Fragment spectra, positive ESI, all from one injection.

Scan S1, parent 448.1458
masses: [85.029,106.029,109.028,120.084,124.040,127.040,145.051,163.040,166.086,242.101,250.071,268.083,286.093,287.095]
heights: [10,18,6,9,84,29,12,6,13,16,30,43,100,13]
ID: Ion C18H26NO12+, likely [M+H]+ of C18H25NO12; structure open. Observed at 34 s.
Chance of each structure for C18H25NO12 [M+H]+: O=C(OCC1OC(OC2(CO)OC(CO)C(O)C2O)C(O)C(O)C1O)c1cccnc1 (in silico), p=0.16; O=C(OCC1OC(OC2OC(CO)C(O)C(O)C2O)C(O)C(O)C1O)c1cccnc1 (in silico), p=0.05; none of these, p=0.79
Annotated peaks: 286.093: C12H16NO7+; 268.083: C12H14NO6+; 166.086: C9H12NO2+; 163.040: C9H7O3+; 145.051: C6H9O4+; 127.040: C6H7O3+; 124.040: C6H6NO2+; 109.028: C6H5O2+; 106.029: C6H4NO+; 85.029: C4H5O2+

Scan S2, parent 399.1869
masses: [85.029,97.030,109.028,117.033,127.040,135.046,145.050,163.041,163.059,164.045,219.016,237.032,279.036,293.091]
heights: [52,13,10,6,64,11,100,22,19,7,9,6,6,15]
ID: Composition C16H31O11+; not identified further. Another ion of the same compound would help confirm this. Observed at 59 s.
Annotated peaks: 145.050: C6H9O4+; 127.040: C6H7O3+; 117.033: C8H5O+; 85.029: C4H5O2+

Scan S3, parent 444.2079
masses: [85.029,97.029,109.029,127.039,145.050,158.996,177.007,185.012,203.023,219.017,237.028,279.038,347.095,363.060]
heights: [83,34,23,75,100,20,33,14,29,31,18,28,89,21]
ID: Composition C17H34NO12+; not identified further. Observed at 86 s.
Annotated peaks: 237.028: C10H7NO6+•; 145.050: C6H9O4+; 127.039: C6H7O3+; 109.029: C6H5O2+; 97.029: C5H5O2+; 85.029: C4H5O2+

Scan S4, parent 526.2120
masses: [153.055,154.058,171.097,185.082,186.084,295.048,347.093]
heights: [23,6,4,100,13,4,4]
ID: Ion C21H36NO14+, likely [M+NH4]+ of C21H32O14; structure open. Observed at 129 s.
Annotated peaks: 185.082: C9H13O4+; 153.055: C8H9O3+

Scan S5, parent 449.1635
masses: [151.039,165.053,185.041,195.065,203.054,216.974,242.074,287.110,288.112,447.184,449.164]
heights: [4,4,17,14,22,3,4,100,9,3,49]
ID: Ion C17H30NaO12+, likely [M+Na]+ of C17H30O12; structure open. Observed at 167 s.
Chance of each structure for C17H30O12 [M+Na]+: CC(C)CC(=O)OC1C(CO)OC(OC2(CO)OC(CO)C(O)C2O)C(O)C1O, p=0.04; CC(C)CC(=O)OC1C(OC2(CO)OC(CO)C(O)C2O)OC(CO)C(O)C1O, p=0.03; beta-Fructofuranosyl 4-O-(2-methylbutanoyl)-glucopyranoside, CCC(C)C(=O)OC1C(CO)OC(OC2(CO)OC(CO)C(O)C2O)C(O)C1O, p=0.03; none of these, p=0.90
Annotated peaks: 449.164: precursor; 287.110: C11H20NaO7+; 203.054: C6H12NaO6+; 195.065: C10H11O4+; 151.039: C8H7O3+

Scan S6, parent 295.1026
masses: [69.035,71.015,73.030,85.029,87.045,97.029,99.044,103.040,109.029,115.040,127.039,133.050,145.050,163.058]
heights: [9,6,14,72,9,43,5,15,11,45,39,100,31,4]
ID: Composition C11H19O9+; not identified further. Observed at 176 s.
Annotated peaks: 145.050: C6H9O4+; 133.050: C5H9O4+; 127.039: C6H7O3+; 115.040: C5H7O3+; 109.029: C6H5O2+; 103.040: C4H7O3+; 99.044: C5H7O2+; 97.029: C5H5O2+; 87.045: C4H7O2+; 85.029: C4H5O2+

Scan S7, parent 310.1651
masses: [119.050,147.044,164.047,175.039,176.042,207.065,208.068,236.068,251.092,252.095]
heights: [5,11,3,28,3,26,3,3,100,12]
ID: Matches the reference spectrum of Sinapine. Formula C16H24NO5, ion [M]+, structure COc1cc(C=CC(=O)OCC[N+](C)(C)C)cc(OC)c1O. (Phenylpropanoids and polyketides / Cinnamic acids and derivatives). Observed at 187 s.
Annotated peaks: 251.092: C13H15O5+ from *CCOC(=O)C=Cc1cc(OC)c(O)c(OC)c1; 207.065: C11H11O4+ from *C(=O)C=Cc1cc(OC)c(O)c(OC)c1; 147.044: C9H7O2+ coumaroyl acylium; 119.050: C8H7O+

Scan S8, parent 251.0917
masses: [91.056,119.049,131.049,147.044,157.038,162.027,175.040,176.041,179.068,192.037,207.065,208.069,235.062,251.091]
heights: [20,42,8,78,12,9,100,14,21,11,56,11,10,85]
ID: Composition C13H15O5+; not identified further. May be an in-source fragment. Observed at 188 s.
Annotated peaks: 251.091: precursor; 235.062: C12H11O5+; 207.065: C11H11O4+; 175.040: C10H7O3+; 147.044: C9H7O2+; 131.049: C9H7O+; 119.049: C8H7O+

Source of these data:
Source given for the study: food metagenome
Mass spectrometer: maXis
Material: blenham apricot
Title: GFOP - subsets - Qemistree
MassIVE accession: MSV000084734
